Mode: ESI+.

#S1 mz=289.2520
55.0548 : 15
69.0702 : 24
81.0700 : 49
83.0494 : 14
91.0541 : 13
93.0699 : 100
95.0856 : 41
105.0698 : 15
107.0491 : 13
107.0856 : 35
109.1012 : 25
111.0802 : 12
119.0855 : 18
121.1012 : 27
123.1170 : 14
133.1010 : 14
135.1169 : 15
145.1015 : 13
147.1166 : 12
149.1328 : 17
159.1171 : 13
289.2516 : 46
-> Composition C20H33O+; not identified further. It comes off at 291 s.
Peak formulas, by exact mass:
  289.2516: C20H33O+ (precursor)
  159.1171: C12H15+
  149.1328: C11H17+
  147.1166: C11H15+
  145.1015: C11H13+
  135.1169: C10H15+
  133.1010: C10H13+
  123.1170: C9H15+
  121.1012: C9H13+
  119.0855: C9H11+
  111.0802: C7H11O+
  109.1012: C8H13+
  107.0856: C8H11+
  107.0491: C7H7O+
  105.0698: C8H9+
  95.0856: C7H11+
  93.0699: C7H9+
  91.0541: C7H7+
  83.0494: C5H7O+
  81.0700: C6H9+
  69.0702: C5H9+
  55.0548: C4H7+

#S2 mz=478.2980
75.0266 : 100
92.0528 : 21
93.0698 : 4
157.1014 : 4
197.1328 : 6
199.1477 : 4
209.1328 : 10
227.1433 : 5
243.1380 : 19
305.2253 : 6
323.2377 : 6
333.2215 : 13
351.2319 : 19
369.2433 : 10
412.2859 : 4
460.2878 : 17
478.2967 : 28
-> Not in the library, but it fragments like a known compound (CSCCNC1CCC2(C)C(C1)CC(O)C1C2CC(O)C2(C)C(C(C)CCC(=O)O)CCC12) offset by -4.0313 = -H4. (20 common, 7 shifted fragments) Formula C27H43NO4S, [M+H]+. The link is tentative. It comes off at 291 s.
Peak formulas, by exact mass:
  478.2967: C27H44NO4S+ (precursor)
  460.2878: C27H42NO3S+
  351.2319: C24H31O2+
  333.2215: C24H29O+
  227.1433: C16H19O+
  209.1328: C16H17+
  199.1477: C15H19+
  197.1328: C15H17+
  157.1014: C12H13+
  93.0698: C7H9+
  92.0528: C3H10NS+
  75.0266: C3H7S+

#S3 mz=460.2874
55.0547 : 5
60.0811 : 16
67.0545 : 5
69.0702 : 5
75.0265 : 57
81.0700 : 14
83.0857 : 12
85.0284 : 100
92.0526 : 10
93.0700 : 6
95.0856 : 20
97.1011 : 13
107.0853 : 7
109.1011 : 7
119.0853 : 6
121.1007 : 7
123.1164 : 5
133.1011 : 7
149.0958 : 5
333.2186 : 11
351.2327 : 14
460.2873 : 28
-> Composition C27H42NO3S+; not identified further. This ion alone may not settle the call. It comes off at 292 s.
Peak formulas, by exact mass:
  460.2873: C27H42NO3S+ (precursor)
  351.2327: C24H31O2+
  149.0958: C10H13O+
  133.1011: C10H13+
  123.1164: C9H15+
  121.1007: C9H13+
  119.0853: C9H11+
  109.1011: C8H13+
  107.0853: C8H11+
  97.1011: C7H13+
  95.0856: C7H11+
  93.0700: C7H9+
  92.0526: C3H10NS+
  85.0284: C4H5O2+
  83.0857: C6H11+
  81.0700: C6H9+
  75.0265: C3H7S+
  69.0702: C5H9+
  67.0545: C5H7+
  60.0811: C3H10N+
  55.0547: C4H7+

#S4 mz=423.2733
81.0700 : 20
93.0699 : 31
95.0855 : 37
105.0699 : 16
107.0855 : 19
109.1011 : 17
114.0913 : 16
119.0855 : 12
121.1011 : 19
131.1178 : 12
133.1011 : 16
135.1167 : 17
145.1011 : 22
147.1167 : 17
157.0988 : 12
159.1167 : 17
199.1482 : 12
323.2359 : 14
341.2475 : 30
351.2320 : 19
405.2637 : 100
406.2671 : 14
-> C24H39O6+; most likely C24H38O6 as [M+H]+. No structure assigned. It comes off at 292 s.
Peak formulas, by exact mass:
  405.2637: C24H37O5+
  351.2320: C24H31O2+
  341.2475: C23H33O2+
  323.2359: C23H31O+
  199.1482: C15H19+
  159.1167: C12H15+
  147.1167: C11H15+
  145.1011: C11H13+
  135.1167: C10H15+
  133.1011: C10H13+
  121.1011: C9H13+
  119.0855: C9H11+
  109.1011: C8H13+
  107.0855: C8H11+
  105.0699: C8H9+
  95.0855: C7H11+
  93.0699: C7H9+
  81.0700: C6H9+

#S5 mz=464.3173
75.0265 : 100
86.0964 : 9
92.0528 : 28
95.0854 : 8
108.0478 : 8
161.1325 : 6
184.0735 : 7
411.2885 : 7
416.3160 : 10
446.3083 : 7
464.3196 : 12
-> Composition C27H46NO3S+; not identified further. It comes off at 294 s.
Peak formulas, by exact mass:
  464.3196: C27H46NO3S+ (precursor)
  446.3083: C27H44NO2S+
  416.3160: C26H42NO3+
  161.1325: C12H17+
  108.0478: C3H10NOS+
  95.0854: C7H11+
  92.0528: C3H10NS+
  86.0964: C5H12N+
  75.0265: C3H7S+

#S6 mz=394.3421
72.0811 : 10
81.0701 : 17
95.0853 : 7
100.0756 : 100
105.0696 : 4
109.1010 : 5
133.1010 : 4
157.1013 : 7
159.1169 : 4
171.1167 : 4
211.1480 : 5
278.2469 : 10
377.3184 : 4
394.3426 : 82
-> C23H44N3O2+; most likely C23H43N3O2 as [M+H]+. No structure assigned. It comes off at 295 s.
Possible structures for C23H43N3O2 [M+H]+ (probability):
  CCCCCC=CCC=CCCCC(=O)NCCCCNCCCNC(C)=O (in silico) 0.15
  other 0.85
Peak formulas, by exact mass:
  394.3426: C23H44N3O2+ (precursor)
  278.2469: C18H32NO+
  211.1480: C16H19+
  171.1167: C13H15+
  159.1169: C12H15+
  157.1013: C12H13+
  133.1010: C10H13+
  109.1010: C8H13+
  105.0696: C8H9+
  100.0756: C5H10NO+
  95.0853: C7H11+
  81.0701: C6H9+
  72.0811: C4H10N+

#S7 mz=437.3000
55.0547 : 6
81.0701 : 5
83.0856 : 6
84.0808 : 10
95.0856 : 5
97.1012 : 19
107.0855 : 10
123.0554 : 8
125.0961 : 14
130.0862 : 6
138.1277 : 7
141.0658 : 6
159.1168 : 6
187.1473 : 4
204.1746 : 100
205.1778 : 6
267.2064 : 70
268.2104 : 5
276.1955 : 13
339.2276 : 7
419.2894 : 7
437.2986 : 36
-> Ion formula probably C24H41N2O5+. It comes off at 295 s.
Peak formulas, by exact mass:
  437.2986: C24H41N2O5+ (precursor)
  419.2894: C24H39N2O4+
  339.2276: C18H31N2O4+
  276.1955: C17H26NO2+
  267.2064: C15H27N2O2+
  204.1746: C14H22N+
  187.1473: C14H19+
  159.1168: C12H15+
  141.0658: C6H9N2O2+
  138.1277: C9H16N+
  130.0862: C6H12NO2+
  125.0961: C8H13O+
  123.0554: C6H7N2O+
  107.0855: C8H11+
  97.1012: C7H13+
  95.0856: C7H11+
  84.0808: C5H10N+
  83.0856: C6H11+
  81.0701: C6H9+
  55.0547: C4H7+

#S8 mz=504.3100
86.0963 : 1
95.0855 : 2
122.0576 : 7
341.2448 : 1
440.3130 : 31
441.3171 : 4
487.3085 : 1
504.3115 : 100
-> No annotation. It comes off at 296 s.

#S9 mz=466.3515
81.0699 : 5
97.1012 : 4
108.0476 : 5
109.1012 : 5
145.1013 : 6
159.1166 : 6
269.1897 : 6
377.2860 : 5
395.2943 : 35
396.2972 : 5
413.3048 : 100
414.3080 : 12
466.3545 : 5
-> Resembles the [M+NH4]+ spectrum of trihydroxycholestanoic acid (CC(CCCC(C)C1CCC2C3C(O)CC4CC(O)CCC4(C)C3CC(O)C12C)C(=O)O, m/z 468.3684); the precursor differs by -H2. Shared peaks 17, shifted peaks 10. Ion C27H48NO5+, neutral C27H44O5. Likely change: two fewer hydrogens (one more ring or double bond). The scaffold is a hypothesis. It comes off at 296 s.
Peak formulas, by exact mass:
  466.3545: C27H48NO5+ (precursor)
  413.3048: C27H41O3+
  395.2943: C27H39O2+
  159.1166: C12H15+
  145.1013: C11H13+
  109.1012: C8H13+
  97.1012: C7H13+
  81.0699: C6H9+

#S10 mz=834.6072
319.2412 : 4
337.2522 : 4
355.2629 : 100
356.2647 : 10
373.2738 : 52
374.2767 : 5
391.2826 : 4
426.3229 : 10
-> Composition C48H84NO10+; not identified further. It comes off at 298 s.
Peak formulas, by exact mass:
  426.3229: C24H44NO5+
  391.2826: C24H39O4+
  373.2738: C24H37O3+
  355.2629: C24H35O2+
  337.2522: C24H33O+
  319.2412: C24H31+

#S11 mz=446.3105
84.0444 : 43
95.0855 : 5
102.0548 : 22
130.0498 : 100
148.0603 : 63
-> C23H44NO7+; most likely C23H43NO7 as [M+H]+. No structure assigned. Likely class: Carboxylic acids and derivatives. It comes off at 298 s.
Possible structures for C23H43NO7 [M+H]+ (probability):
  CCCCCCCCC(O)C(O)CCCCCCCC(=O)NC(CCC(=O)O)C(=O)O (in silico) 0.06
  O=C(O)CCC(NC(=O)CC(O)CCCCCCCCCCCCCCCO)C(=O)O (in silico) 0.05
  CCCCCC(OC(=O)CCC(N)C(=O)O)C(O)CCCCCCCCCCC(=O)O 0.05
  other 0.84
Peak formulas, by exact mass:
  148.0603: C5H10NO4+
  130.0498: C5H8NO3+
  102.0548: C4H8NO2+
  95.0855: C7H11+
  84.0444: C4H6NO+

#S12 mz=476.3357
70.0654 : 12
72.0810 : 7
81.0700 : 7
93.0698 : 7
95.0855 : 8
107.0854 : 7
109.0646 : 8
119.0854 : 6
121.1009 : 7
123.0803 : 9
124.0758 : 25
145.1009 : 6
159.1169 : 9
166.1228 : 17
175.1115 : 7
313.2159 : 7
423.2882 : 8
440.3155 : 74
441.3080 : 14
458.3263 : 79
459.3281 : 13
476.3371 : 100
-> Composition C28H46NO5+; not identified further. It comes off at 299 s.
Peak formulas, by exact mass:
  476.3371: C28H46NO5+ (precursor)
  458.3263: C28H44NO4+
  440.3155: C28H42NO3+
  423.2882: C28H39O3+
  313.2159: C21H29O2+
  175.1115: C12H15O+
  166.1228: C10H16NO+
  159.1169: C12H15+
  145.1009: C11H13+
  124.0758: C7H10NO+
  123.0803: C8H11O+
  121.1009: C9H13+
  119.0854: C9H11+
  109.0646: C7H9O+
  107.0854: C8H11+
  95.0855: C7H11+
  93.0698: C7H9+
  81.0700: C6H9+
  72.0810: C4H10N+
  70.0654: C4H8N+

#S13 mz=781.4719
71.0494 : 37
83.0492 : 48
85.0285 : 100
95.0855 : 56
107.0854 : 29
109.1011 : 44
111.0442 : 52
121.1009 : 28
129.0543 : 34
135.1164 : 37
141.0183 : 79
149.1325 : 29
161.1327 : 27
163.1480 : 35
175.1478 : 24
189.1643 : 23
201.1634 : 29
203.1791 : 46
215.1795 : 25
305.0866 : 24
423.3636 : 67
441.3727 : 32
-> C42H69O13+; most likely C42H68O13 as [M+H]+. No structure assigned. It comes off at 301 s.
Peak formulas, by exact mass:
  441.3727: C30H49O2+
  423.3636: C30H47O+
  305.0866: C12H17O9+
  215.1795: C16H23+
  203.1791: C15H23+
  201.1634: C15H21+
  189.1643: C14H21+
  175.1478: C13H19+
  163.1480: C12H19+
  161.1327: C12H17+
  149.1325: C11H17+
  141.0183: C6H5O4+
  135.1164: C10H15+
  129.0543: C6H9O3+
  121.1009: C9H13+
  111.0442: C6H7O2+
  109.1011: C8H13+
  107.0854: C8H11+
  95.0855: C7H11+
  85.0285: C4H5O2+
  83.0492: C5H7O+
  71.0494: C4H7O+

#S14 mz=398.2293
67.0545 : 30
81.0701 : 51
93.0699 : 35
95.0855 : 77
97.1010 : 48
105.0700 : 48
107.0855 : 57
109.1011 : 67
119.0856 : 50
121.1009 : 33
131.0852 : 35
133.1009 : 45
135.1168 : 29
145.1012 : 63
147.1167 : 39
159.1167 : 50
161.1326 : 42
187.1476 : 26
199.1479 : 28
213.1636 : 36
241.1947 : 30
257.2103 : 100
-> Lipid: LPE 12:0 (C17H36NO7P, [M+H]+). Branching and the place of the chain on the backbone are not determined. It comes off at 301 s.
Peak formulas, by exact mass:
  257.2103: C15H29O3+
  213.1636: C16H21+
  199.1479: C15H19+
  187.1476: C14H19+
  161.1326: C12H17+
  159.1167: C12H15+
  147.1167: C11H15+
  145.1012: C11H13+
  135.1168: C10H15+
  133.1009: C10H13+
  131.0852: C10H11+
  121.1009: C9H13+
  119.0856: C9H11+
  109.1011: C8H13+
  107.0855: C8H11+
  105.0700: C8H9+
  97.1010: C7H13+
  95.0855: C7H11+
  93.0699: C7H9+
  81.0701: C6H9+
  67.0545: C5H7+

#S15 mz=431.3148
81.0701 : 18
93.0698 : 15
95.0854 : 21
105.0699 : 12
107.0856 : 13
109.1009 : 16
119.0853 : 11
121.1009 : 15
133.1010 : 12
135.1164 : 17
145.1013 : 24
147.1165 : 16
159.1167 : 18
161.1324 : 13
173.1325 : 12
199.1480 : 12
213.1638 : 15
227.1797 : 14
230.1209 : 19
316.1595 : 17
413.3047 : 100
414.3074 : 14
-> Composition C27H43O4+; not identified further. It comes off at 302 s.
Peak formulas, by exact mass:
  413.3047: C27H41O3+
  227.1797: C17H23+
  213.1638: C16H21+
  199.1480: C15H19+
  173.1325: C13H17+
  161.1324: C12H17+
  159.1167: C12H15+
  147.1165: C11H15+
  145.1013: C11H13+
  135.1164: C10H15+
  133.1010: C10H13+
  121.1009: C9H13+
  119.0853: C9H11+
  109.1009: C8H13+
  107.0856: C8H11+
  105.0699: C8H9+
  95.0854: C7H11+
  93.0698: C7H9+
  81.0701: C6H9+

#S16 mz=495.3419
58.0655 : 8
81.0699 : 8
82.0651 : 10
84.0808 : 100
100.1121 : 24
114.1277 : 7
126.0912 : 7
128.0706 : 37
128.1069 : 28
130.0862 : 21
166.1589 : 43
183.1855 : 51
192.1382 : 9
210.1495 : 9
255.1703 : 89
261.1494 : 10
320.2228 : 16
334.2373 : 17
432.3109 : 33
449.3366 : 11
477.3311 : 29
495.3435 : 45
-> Composition C27H47N2O6+; not identified further. It comes off at 303 s.
Peak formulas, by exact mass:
  495.3435: C27H47N2O6+ (precursor)
  477.3311: C27H45N2O5+
  449.3366: C26H45N2O4+
  432.3109: C26H42NO4+
  334.2373: C20H32NO3+
  320.2228: C19H30NO3+
  261.1494: C16H21O3+
  255.1703: C13H23N2O3+
  210.1495: C12H20NO2+
  192.1382: C12H18NO+
  183.1855: C11H23N2+
  166.1589: C11H20N+
  130.0862: C6H12NO2+
  128.1069: C7H14NO+
  128.0706: C6H10NO2+
  126.0912: C7H12NO+
  114.1277: C7H16N+
  100.1121: C6H14N+
  84.0808: C5H10N+
  82.0651: C5H8N+
  81.0699: C6H9+
  58.0655: C3H8N+

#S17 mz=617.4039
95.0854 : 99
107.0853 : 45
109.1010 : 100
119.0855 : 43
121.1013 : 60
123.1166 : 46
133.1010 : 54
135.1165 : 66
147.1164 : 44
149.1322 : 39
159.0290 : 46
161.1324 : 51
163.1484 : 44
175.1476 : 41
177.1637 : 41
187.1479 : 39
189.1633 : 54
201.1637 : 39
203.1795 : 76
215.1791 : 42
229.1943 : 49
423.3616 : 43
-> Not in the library, but it fragments like a known compound (CC(=O)OCC1(C)C(OC(C)=O)CCC2(C)CC3CCC4=C(CC(=O)C5C4(C)CCC(OC(C)=O)C5(C)C)CC3(C)CC21) offset by +18.0106 = +H2O. (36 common, 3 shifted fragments) That gives C36H57O8+. Suggests water added: a hydrated form, or a less dehydrated ion of the same compound. It comes off at 306 s.
Peak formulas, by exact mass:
  423.3616: C30H47O+
  229.1943: C17H25+
  215.1791: C16H23+
  203.1795: C15H23+
  201.1637: C15H21+
  189.1633: C14H21+
  187.1479: C14H19+
  177.1637: C13H21+
  175.1476: C13H19+
  163.1484: C12H19+
  161.1324: C12H17+
  159.0290: C6H7O5+
  149.1322: C11H17+
  147.1164: C11H15+
  135.1165: C10H15+
  133.1010: C10H13+
  123.1166: C9H15+
  121.1013: C9H13+
  119.0855: C9H11+
  109.1010: C8H13+
  107.0853: C8H11+
  95.0854: C7H11+

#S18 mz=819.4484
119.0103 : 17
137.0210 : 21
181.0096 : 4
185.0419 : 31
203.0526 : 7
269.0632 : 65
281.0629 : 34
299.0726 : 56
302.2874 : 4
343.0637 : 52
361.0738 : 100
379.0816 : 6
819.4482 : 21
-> C42H68NaO14+; most likely C42H68O14 as [M+Na]+. No structure assigned. It comes off at 308 s.
Possible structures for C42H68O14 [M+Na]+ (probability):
  Soyasaponin III, CC1(C)CC(O)C2(C)CCC3(C)C(=CCC4C5(C)CCC(OC6OC(C(=O)O)C(O)C(O)C6OC6OC(CO)C(O)C(O)C6O)C(C)(CO)C5CCC43C)C2C1 0.47
  CC1(C)CCC2(CO)C(O)CC3(C)C(=CCC4C5(C)CCC(OC6OC(C(=O)O)C(O)C(O)C6OC6OC(CO)C(O)C(O)C6O)C(C)(C)C5CCC43C)C2C1 0.05
  CC1(C)CCC2(C(=O)O)CCC3(C)C(CCC4C5(C)CCCC(C)(OC6OC(C(=O)O)C(O)C(O)C6OC6OC(CO)C(O)C(O)C6O)C5CCC43C)C2(C)C1 0.04
  other 0.44
Peak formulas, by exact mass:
  819.4482: C42H68NaO14+ (precursor)
  379.0816: C21H15O7+
  361.0738: C12H18NaO11+
  343.0637: C12H16NaO10+
  299.0726: C11H16NaO8+
  281.0629: C11H14NaO7+
  269.0632: C10H14NaO7+
  203.0526: C6H12NaO6+
  185.0419: C6H10NaO5+
  137.0210: C5H6NaO3+
  119.0103: C5H4NaO2+

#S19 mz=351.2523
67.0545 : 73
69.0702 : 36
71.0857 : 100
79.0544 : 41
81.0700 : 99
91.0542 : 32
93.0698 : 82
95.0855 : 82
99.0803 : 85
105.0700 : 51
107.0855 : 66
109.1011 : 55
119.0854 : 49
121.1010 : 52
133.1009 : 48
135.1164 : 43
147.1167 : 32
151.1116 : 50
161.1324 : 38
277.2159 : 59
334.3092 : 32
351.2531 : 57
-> Composition C21H35O4+; not identified further. It comes off at 308 s.
Peak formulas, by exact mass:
  351.2531: C21H35O4+ (precursor)
  277.2159: C18H29O2+
  161.1324: C12H17+
  151.1116: C10H15O+
  147.1167: C11H15+
  135.1164: C10H15+
  133.1009: C10H13+
  121.1010: C9H13+
  119.0854: C9H11+
  109.1011: C8H13+
  107.0855: C8H11+
  105.0700: C8H9+
  99.0803: C6H11O+
  95.0855: C7H11+
  93.0698: C7H9+
  91.0542: C7H7+
  81.0700: C6H9+
  79.0544: C6H7+
  71.0857: C5H11+
  69.0702: C5H9+
  67.0545: C5H7+

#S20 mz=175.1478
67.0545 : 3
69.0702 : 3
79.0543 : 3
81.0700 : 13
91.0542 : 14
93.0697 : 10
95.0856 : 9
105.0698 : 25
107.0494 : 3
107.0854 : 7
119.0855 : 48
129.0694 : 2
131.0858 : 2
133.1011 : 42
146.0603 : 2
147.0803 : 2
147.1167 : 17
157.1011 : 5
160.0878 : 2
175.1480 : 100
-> Composition C13H19+; not identified further. It comes off at 309 s.
Possible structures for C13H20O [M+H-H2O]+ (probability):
  2,5,5-trimethyl-1,3,6,7-tetrahydronaphthalen-2-ol, CC1(O)CC=C2C(=CCCC2(C)C)C1 0.12
  CC1=CC2=CC(O)CC(C)(C)C2CC1 (in silico) 0.03
  other 0.85
Peak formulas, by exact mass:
  175.1480: C13H19+ (precursor)
  147.1167: C11H15+
  133.1011: C10H13+
  131.0858: C10H11+
  119.0855: C9H11+
  107.0854: C8H11+
  105.0698: C8H9+
  95.0856: C7H11+
  93.0697: C7H9+
  91.0542: C7H7+
  81.0700: C6H9+
  79.0543: C6H7+
  69.0702: C5H9+
  67.0545: C5H7+

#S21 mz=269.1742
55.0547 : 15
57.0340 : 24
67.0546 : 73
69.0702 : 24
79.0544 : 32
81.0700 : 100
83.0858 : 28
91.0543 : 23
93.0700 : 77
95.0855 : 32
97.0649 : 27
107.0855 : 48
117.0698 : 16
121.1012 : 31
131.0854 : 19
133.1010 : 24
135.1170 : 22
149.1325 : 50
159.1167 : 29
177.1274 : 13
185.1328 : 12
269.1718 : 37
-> Composition C15H25O4+; not identified further. It comes off at 311 s.
Peak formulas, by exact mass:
  269.1718: C15H25O4+ (precursor)
  185.1328: C14H17+
  177.1274: C12H17O+
  159.1167: C12H15+
  149.1325: C11H17+
  135.1170: C10H15+
  133.1010: C10H13+
  131.0854: C10H11+
  121.1012: C9H13+
  117.0698: C9H9+
  107.0855: C8H11+
  97.0649: C6H9O+
  95.0855: C7H11+
  93.0700: C7H9+
  91.0543: C7H7+
  83.0858: C6H11+
  81.0700: C6H9+
  79.0544: C6H7+
  69.0702: C5H9+
  67.0546: C5H7+
  57.0340: C3H5O+
  55.0547: C4H7+

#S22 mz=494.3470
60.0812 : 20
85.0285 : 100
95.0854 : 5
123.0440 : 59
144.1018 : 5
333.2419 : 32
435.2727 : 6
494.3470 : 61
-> Lipid: CAR 21:4;O2 (C28H47NO6, [M+H]+). Only the carbons, unsaturation and extra oxygens of the chain are known. It comes off at 312 s.
Peak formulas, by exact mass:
  494.3470: C28H48NO6+ (precursor)
  435.2727: C25H39O6+
  333.2419: C21H33O3+
  144.1018: C7H14NO2+
  123.0440: C7H7O2+
  95.0854: C7H11+
  85.0285: C4H5O2+
  60.0812: C3H10N+

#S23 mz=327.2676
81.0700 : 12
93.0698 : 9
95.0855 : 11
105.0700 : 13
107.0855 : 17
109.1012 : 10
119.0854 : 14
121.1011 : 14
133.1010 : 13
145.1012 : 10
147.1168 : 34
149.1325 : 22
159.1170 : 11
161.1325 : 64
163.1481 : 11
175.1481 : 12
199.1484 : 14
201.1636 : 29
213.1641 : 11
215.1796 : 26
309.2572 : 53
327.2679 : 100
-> Composition C23H35O+; not identified further. It comes off at 313 s.
Possible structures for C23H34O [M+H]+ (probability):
  C=C1C=CCC23CCC4C(CCC5CC(O)CCC54C)C2CCC13 0.07
  C#CC(C)C1CCC2C3CC=C4CC(O)CCC4(C)C3CCC12C 0.06
  CC1CC(O)CC2CCC3=C4CCC5CCCCC5C4=CCC3C12 0.03
  other 0.84
Peak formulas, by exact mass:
  327.2679: C23H35O+ (precursor)
  309.2572: C23H33+
  215.1796: C16H23+
  213.1641: C16H21+
  201.1636: C15H21+
  199.1484: C15H19+
  175.1481: C13H19+
  163.1481: C12H19+
  161.1325: C12H17+
  159.1170: C12H15+
  149.1325: C11H17+
  147.1168: C11H15+
  145.1012: C11H13+
  133.1010: C10H13+
  121.1011: C9H13+
  119.0854: C9H11+
  109.1012: C8H13+
  107.0855: C8H11+
  105.0700: C8H9+
  95.0855: C7H11+
  93.0698: C7H9+
  81.0700: C6H9+

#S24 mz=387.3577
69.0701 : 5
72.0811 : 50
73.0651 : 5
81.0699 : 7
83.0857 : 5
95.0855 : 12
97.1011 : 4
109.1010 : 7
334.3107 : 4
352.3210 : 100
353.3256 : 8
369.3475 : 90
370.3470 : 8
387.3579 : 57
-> C22H47N2O3+; most likely C22H46N2O3 as [M+H]+. No structure assigned. It comes off at 314 s.
Possible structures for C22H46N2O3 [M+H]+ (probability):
  CCCCCCCCC(O)C(O)CCCCCCCC(=O)NCCCCN (in silico) 0.11
  other 0.89
Peak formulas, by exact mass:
  387.3579: C22H47N2O3+ (precursor)
  369.3475: C22H45N2O2+
  352.3210: C22H42NO2+
  334.3107: C22H40NO+
  109.1010: C8H13+
  97.1011: C7H13+
  95.0855: C7H11+
  83.0857: C6H11+
  81.0699: C6H9+
  73.0651: C4H9O+
  72.0811: C4H10N+
  69.0701: C5H9+

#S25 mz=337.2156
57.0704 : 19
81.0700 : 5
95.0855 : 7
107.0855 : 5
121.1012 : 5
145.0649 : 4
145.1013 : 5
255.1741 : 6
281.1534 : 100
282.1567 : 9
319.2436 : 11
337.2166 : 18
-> Composition C23H29O2+; not identified further. It comes off at 314 s.
Peak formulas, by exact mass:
  337.2166: C23H29O2+ (precursor)
  281.1534: C19H21O2+
  255.1741: C18H23O+
  145.1013: C11H13+
  145.0649: C10H9O+
  121.1012: C9H13+
  107.0855: C8H11+
  95.0855: C7H11+
  81.0700: C6H9+
  57.0704: C4H9+

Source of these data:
Organism: Homo sapiens
Mass spectrometer: Q Exactive
Study design: A practice dataset for characterizing human fecal extracts. Feces were resuspended in different solvents (acetonitrile or methanol) at two concentrations (5 and 50), with solvent controls, blank injections, washes and a standard mix.
Preparation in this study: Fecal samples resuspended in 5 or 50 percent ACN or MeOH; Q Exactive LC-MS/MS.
Material: feces
Extract: 50% acetonitrile
Project: Fecal characterization test dataset
